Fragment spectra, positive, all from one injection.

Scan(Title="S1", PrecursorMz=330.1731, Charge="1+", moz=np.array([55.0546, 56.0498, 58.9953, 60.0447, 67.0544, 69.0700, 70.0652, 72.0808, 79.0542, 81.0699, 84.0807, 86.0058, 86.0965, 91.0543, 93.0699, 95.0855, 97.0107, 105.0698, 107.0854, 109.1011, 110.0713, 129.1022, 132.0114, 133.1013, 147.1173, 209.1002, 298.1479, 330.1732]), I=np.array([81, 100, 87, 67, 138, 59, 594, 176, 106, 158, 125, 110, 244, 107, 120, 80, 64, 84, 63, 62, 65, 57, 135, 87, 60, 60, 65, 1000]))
Ion formula probably C16H28NO4S+. Eluted at 157 s.
Assigned peaks: 55.0546: C4H7+; 56.0498: C3H6N+; 58.9953: C2H3S+; 60.0447: C2H6NO+; 67.0544: C5H7+; 69.0700: C5H9+; 70.0652: C4H8N+; 72.0808: C4H10N+; 79.0542: C6H7+; 81.0699: C6H9+; 84.0807: C5H10N+; 86.0058: C3H4NS+; 86.0965: C5H12N+; 91.0543: C7H7+; 93.0699: C7H9+; 95.0855: C7H11+; 97.0107: C5H5S+; 105.0698: C8H9+; 107.0854: C8H11+; 109.1011: C8H13+; 132.0114: C4H6NO2S+; 133.1013: C10H13+; 147.1173: C11H15+; 209.1002: C12H17OS+; 298.1479: C15H24NO3S+; 330.1732: C16H28NO4S+ precursor

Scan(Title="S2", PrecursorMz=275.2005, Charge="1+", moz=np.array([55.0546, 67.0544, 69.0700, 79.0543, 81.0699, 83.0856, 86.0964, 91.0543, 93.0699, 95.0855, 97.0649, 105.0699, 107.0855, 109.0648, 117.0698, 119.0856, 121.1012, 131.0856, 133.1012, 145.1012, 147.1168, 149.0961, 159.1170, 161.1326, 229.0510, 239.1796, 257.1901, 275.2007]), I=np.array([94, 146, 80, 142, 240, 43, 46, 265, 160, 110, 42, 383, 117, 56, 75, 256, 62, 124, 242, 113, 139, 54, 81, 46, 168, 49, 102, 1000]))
Level 4: C18H27O2+. Eluted at 158 s.
Assigned peaks: 55.0546: C4H7+; 67.0544: C5H7+; 69.0700: C5H9+; 79.0543: C6H7+; 81.0699: C6H9+; 83.0856: C6H11+; 91.0543: C7H7+; 93.0699: C7H9+; 95.0855: C7H11+; 97.0649: C6H9O+; 105.0699: C8H9+; 107.0855: C8H11+; 109.0648: C7H9O+; 117.0698: C9H9+; 119.0856: C9H11+; 121.1012: C9H13+; 131.0856: C10H11+; 133.1012: C10H13+; 145.1012: C11H13+; 147.1168: C11H15+; 149.0961: C10H13O+; 159.1170: C12H15+; 161.1326: C12H17+; 239.1796: C18H23+; 257.1901: C18H25O+; 275.2007: C18H27O2+ precursor

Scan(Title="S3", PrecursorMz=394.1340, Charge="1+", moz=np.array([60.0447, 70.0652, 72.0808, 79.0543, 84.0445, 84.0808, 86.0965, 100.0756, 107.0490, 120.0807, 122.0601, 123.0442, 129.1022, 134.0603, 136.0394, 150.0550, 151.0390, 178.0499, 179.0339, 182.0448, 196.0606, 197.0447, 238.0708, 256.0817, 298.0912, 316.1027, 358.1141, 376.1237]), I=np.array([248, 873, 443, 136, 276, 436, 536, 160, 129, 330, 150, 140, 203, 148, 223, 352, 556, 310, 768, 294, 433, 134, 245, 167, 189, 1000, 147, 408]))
The ion is C15H24NO11+. Eluted at 159 s.
Assigned peaks: 60.0447: C2H6NO+; 70.0652: C4H8N+; 72.0808: C4H10N+; 79.0543: C6H7+; 84.0445: C4H6NO+; 84.0808: C5H10N+; 86.0965: C5H12N+; 100.0756: C5H10NO+; 107.0490: C7H7O+; 120.0807: C8H10N+; 122.0601: C7H8NO+; 123.0442: C7H7O2+; 134.0603: C8H8NO+; 136.0394: C7H6NO2+; 150.0550: C8H8NO2+; 151.0390: C8H7O3+; 178.0499: C9H8NO3+; 179.0339: C9H7O4+; 182.0448: C8H8NO4+; 196.0606: C9H10NO4+; 197.0447: C9H9O5+; 256.0817: C11H14NO6+; 298.0912: C13H16NO7+; 316.1027: C13H18NO8+; 358.1141: C15H20NO9+; 376.1237: C15H22NO10+

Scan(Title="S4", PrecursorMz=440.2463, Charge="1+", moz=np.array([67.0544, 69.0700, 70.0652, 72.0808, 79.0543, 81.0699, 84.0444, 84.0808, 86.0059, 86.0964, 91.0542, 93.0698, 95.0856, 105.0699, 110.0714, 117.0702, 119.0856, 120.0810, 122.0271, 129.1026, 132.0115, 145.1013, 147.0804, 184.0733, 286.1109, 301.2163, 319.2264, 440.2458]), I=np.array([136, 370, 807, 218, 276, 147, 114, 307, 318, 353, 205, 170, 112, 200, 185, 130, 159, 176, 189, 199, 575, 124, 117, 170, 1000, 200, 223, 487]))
The ion is C23H38NO5S+. Eluted at 160 s.
Assigned peaks: 67.0544: C5H7+; 69.0700: C5H9+; 70.0652: C4H8N+; 72.0808: C4H10N+; 79.0543: C6H7+; 81.0699: C6H9+; 84.0444: C4H6NO+; 84.0808: C5H10N+; 86.0059: C3H4NS+; 86.0964: C5H12N+; 91.0542: C7H7+; 93.0698: C7H9+; 95.0856: C7H11+; 105.0699: C8H9+; 117.0702: C9H9+; 119.0856: C9H11+; 120.0810: C8H10N+; 122.0271: C3H8NO2S+; 132.0115: C4H6NO2S+; 145.1013: C11H13+; 147.0804: C10H11O+; 184.0733: C9H12O4+•; 286.1109: C13H20NO4S+; 301.2163: C20H29O2+; 319.2264: C20H31O3+; 440.2458: C23H38NO5S+ precursor

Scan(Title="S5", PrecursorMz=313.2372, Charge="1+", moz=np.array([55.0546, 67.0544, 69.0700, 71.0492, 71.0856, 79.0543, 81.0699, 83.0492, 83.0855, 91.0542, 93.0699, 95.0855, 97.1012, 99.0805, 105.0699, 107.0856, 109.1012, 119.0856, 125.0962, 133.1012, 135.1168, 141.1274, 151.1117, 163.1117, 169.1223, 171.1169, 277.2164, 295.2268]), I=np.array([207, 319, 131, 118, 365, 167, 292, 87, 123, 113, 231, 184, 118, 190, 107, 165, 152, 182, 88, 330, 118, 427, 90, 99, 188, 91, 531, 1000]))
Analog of FA 18:3;O; mass difference +18.0106, +H2O. That gives C18H33O4+. The formula is firmer than the structure. Eluted at 161 s.
Assigned peaks: 55.0546: C4H7+; 67.0544: C5H7+; 69.0700: C5H9+; 71.0492: C4H7O+; 71.0856: C5H11+; 79.0543: C6H7+; 81.0699: C6H9+; 83.0492: C5H7O+; 83.0855: C6H11+; 91.0542: C7H7+; 93.0699: C7H9+; 95.0855: C7H11+; 97.1012: C7H13+; 99.0805: C6H11O+; 105.0699: C8H9+; 107.0856: C8H11+; 109.1012: C8H13+; 119.0856: C9H11+; 125.0962: C8H13O+; 133.1012: C10H13+; 135.1168: C10H15+; 141.1274: C9H17O+; 151.1117: C10H15O+; 163.1117: C11H15O+; 169.1223: C10H17O2+; 171.1169: C13H15+; 277.2164: C18H29O2+; 295.2268: C18H31O3+

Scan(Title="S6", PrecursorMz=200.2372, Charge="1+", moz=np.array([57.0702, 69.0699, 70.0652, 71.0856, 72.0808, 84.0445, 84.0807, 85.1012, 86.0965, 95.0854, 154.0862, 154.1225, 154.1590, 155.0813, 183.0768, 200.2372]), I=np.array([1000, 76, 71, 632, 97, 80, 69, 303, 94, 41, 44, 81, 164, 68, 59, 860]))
The ion is C13H30N+. Class: Organonitrogen compounds. Eluted at 164 s.
Assigned peaks: 57.0702: C4H9+; 69.0699: C5H9+; 71.0856: C5H11+; 72.0808: C4H10N+; 85.1012: C6H13+; 86.0965: C5H12N+; 200.2372: C13H30N+ precursor

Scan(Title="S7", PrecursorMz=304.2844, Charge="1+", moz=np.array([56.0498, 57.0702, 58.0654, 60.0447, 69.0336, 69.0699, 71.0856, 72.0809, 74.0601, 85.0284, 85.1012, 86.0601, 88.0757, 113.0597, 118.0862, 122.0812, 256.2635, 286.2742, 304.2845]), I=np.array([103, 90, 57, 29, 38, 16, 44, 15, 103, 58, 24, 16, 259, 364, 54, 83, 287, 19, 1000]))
The ion is C17H38NO3+. Eluted at 165 s.
Assigned peaks: 56.0498: C3H6N+; 57.0702: C4H9+; 58.0654: C3H8N+; 60.0447: C2H6NO+; 69.0336: C4H5O+; 69.0699: C5H9+; 71.0856: C5H11+; 72.0809: C4H10N+; 74.0601: C3H8NO+; 85.0284: C4H5O2+; 85.1012: C6H13+; 86.0601: C4H8NO+; 88.0757: C4H10NO+; 113.0597: C6H9O2+; 118.0862: C5H12NO2+; 122.0812: C4H12NO3+; 256.2635: C16H34NO+; 286.2742: C17H36NO2+; 304.2845: C17H38NO3+ precursor

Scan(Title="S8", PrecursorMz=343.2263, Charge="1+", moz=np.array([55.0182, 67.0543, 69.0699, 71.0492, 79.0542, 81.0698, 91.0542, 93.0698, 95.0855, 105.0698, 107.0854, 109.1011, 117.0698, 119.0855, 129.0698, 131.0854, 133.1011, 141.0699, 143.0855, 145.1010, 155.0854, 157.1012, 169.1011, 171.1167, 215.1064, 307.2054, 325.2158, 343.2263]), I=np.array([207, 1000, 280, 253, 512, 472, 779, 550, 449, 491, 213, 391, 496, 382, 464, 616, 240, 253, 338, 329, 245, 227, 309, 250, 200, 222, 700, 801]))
The ion is C22H31O3+. Eluted at 166 s.
Assigned peaks: 55.0182: C3H3O+; 67.0543: C5H7+; 69.0699: C5H9+; 71.0492: C4H7O+; 79.0542: C6H7+; 81.0698: C6H9+; 91.0542: C7H7+; 93.0698: C7H9+; 95.0855: C7H11+; 105.0698: C8H9+; 107.0854: C8H11+; 109.1011: C8H13+; 117.0698: C9H9+; 119.0855: C9H11+; 129.0698: C10H9+; 131.0854: C10H11+; 133.1011: C10H13+; 141.0699: C11H9+; 143.0855: C11H11+; 145.1010: C11H13+; 155.0854: C12H11+; 157.1012: C12H13+; 169.1011: C13H13+; 171.1167: C13H15+; 215.1064: C14H15O2+; 307.2054: C22H27O+; 325.2158: C22H29O2+; 343.2263: C22H31O3+ precursor

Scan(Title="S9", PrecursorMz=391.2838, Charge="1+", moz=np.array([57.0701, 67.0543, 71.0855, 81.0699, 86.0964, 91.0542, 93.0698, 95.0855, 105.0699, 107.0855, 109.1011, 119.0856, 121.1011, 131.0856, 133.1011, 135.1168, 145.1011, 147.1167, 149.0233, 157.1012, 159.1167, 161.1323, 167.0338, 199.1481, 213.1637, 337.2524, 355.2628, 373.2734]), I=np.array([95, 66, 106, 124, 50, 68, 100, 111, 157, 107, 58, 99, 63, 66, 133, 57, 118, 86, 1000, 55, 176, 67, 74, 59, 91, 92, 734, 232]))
The ion is C24H39O4+. Eluted at 167 s.
Assigned peaks: 57.0701: C4H9+; 67.0543: C5H7+; 71.0855: C5H11+; 81.0699: C6H9+; 91.0542: C7H7+; 93.0698: C7H9+; 95.0855: C7H11+; 105.0699: C8H9+; 107.0855: C8H11+; 109.1011: C8H13+; 119.0856: C9H11+; 121.1011: C9H13+; 131.0856: C10H11+; 133.1011: C10H13+; 135.1168: C10H15+; 145.1011: C11H13+; 147.1167: C11H15+; 149.0233: C8H5O3+; 157.1012: C12H13+; 159.1167: C12H15+; 161.1323: C12H17+; 167.0338: C8H7O4+; 199.1481: C15H19+; 213.1637: C16H21+; 337.2524: C24H33O+; 355.2628: C24H35O2+; 373.2734: C24H37O3+

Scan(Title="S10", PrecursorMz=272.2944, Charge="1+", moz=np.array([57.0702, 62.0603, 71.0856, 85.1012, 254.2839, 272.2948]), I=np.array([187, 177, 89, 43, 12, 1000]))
Likely formula C17H37NO ([M+H]+, ion C17H38NO+). Eluted at 169 s.
Possible structures for C17H37NO [M+H]+ (probability): CCCCCCCCCCCCCC(C)NCCO (in silico): 0.12; 2-pentadecoxyethanamine, CCCCCCCCCCCCCCCOCCN: 0.10; other: 0.78
Assigned peaks: 57.0702: C4H9+; 62.0603: C2H8NO+; 71.0856: C5H11+; 85.1012: C6H13+; 254.2839: C17H36N+; 272.2948: C17H38NO+ precursor

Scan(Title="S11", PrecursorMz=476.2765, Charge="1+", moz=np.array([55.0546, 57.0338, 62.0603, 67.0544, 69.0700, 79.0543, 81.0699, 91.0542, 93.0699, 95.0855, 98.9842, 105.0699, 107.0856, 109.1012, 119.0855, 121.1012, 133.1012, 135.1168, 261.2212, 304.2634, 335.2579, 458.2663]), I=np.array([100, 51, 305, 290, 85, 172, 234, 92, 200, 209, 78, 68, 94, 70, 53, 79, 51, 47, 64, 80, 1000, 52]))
lysophosphatidylethanolamine; LPE 18:3; C23H42NO7P; [M+H]+. Eluted at 169 s.
Assigned peaks: 55.0546: C4H7+; 57.0338: C3H5O+; 62.0603: C2H8NO+; 67.0544: C5H7+; 69.0700: C5H9+; 79.0543: C6H7+; 81.0699: C6H9+; 91.0542: C7H7+; 93.0699: C7H9+; 95.0855: C7H11+; 98.9842: H4O4P+; 105.0699: C8H9+; 107.0856: C8H11+; 109.1012: C8H13+; 119.0855: C9H11+; 121.1012: C9H13+; 133.1012: C10H13+; 135.1168: C10H15+; 261.2212: C18H29O+; 304.2634: C20H34NO+; 335.2579: C21H35O3+; 458.2663: C23H41NO6P+

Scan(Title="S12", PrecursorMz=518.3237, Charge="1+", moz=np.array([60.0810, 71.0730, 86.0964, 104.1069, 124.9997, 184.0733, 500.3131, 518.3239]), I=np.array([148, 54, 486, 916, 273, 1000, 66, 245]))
LPC 18:3, C26H48NO7P, [M+H]+; lysophosphatidylcholine by its class-specific fragments. Eluted at 170 s.
Assigned peaks: 60.0810: C3H10N+; 86.0964: C5H12N+; 104.1069: C5H14NO+; 124.9997: C2H6O4P+; 184.0733: C5H15NO4P+; 500.3131: C26H47NO6P+; 518.3239: C26H49NO7P+ precursor

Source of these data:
Species: Mus musculus
Instrument: Q Exactive
Method: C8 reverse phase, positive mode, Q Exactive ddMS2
Distance from anus: 35 cm
Setting: jejunum
Treatment: Trypanosoma cruzi infection
Material: small intestine tissue
Health: Chagas disease
Time: 89 days post infection
Dataset: Mice GIMap Small-Intestine Positive
